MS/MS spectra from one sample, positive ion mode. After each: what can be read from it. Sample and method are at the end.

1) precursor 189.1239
69.0704:5[C5H9+] 70.0658:4[C4H8N+] 72.0813:11[C4H10N+] 75.0558:3[C2H7N2O+] 84.0812:16[C5H10N+] 86.0968:100[C5H12N+] 87.1000:5 118.0651:6 126.0913:2[C7H12NO+ (CH5NO2 lost)] 129.1020:4[C6H13N2O+ (C2H4O2 lost)] 130.0864:5[C6H12NO2+ (C2H5NO lost)] 132.1019:32[C6H14NO2+ (C2H3NO lost)] 133.1055:3 143.1178:25[C7H15N2O+ (CH2O2 lost)] 144.0811:3 146.0600:12 147.1126:4 189.1233:4[C8H17N2O3+ precursor]
Result: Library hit: Gly-Ile; C8H16N2O3; [M+H]+; CCC(C)C(NC(=O)CN)C(=O)O. Isomers are not excluded. (Organic acids and derivatives / Carboxylic acids and derivatives). tR 0.7 min.

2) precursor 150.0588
56.0502:100[C3H6N+ (C2H6O2S lost)] 61.0113:48[C2H5S+ (C3H7NO2 lost)] 74.0242:9[C2H4NO2+ (C3H8S lost)] 79.0548:24 84.0449:76[C4H6NO+ (CH6OS lost)] 85.0481:11 85.0847:9 87.0267:10[C4H7S+ (CH5NO2 lost)] 93.0703:17 102.0553:37[C4H8NO2+ (CH4S lost)] 103.0544:45 104.0531:67[C4H10NS+ (CH2O2 lost)] 105.0335:9 107.0495:17 110.0349:9 130.0498:10 133.0318:45[C5H9O2S+ (NH3 lost)] 150.0575:9[C5H12NO2S+ precursor]
Result: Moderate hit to Methionine, C(CC(N)C(=O)O)SC; C5H11NO2S as [M+H]+. The formula is firmer than the structure. (Organic acids and derivatives / Carboxylic acids and derivatives). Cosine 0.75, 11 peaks. tR 0.7 min.

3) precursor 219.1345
60.0451:100[C2H6NO+] 70.0657:7[C4H8N+] 72.0450:4 72.0814:9[C4H10N+] 84.0813:7 86.0969:73[C5H12N+] 87.0556:5[C3H7N2O+] 90.0553:30[C3H8NO2+] 98.0241:6 110.0715:6 116.0342:4 124.0756:4 132.1019:48[C6H14NO2+ (C3H5NO2 lost)] 173.1283:27[C8H17N2O2+ (CH2O2 lost)] 184.0968:6[C9H14NO3+ (H2O + NH3 lost)] 201.1231:6[C9H17N2O3+ (H2O lost)] 202.1075:10[C9H16NO4+ (NH3 lost)] 219.1337:17[C9H19N2O4+ precursor]
Result: Tentative: Serylleucine (C9H18N2O4, [M+H]+), CC(C)CC(NC(=O)C(N)CO)C(=O)O, or a close isomer. Ambiguous: Ser-Ile (CCC(C)C(NC(=O)C(N)CO)C(=O)O) fits too. Compound class: Carboxylic acids and derivatives. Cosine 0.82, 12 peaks. tR 0.7 min.

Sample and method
Organism or sample type: Mus musculus
Mass spectrometer: Q Exactive Plus
Treatment: benznidazole
Intestine segment position: B
Time: 10 days of treatment
Health: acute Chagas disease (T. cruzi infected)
Material: large intestine tissue
Study: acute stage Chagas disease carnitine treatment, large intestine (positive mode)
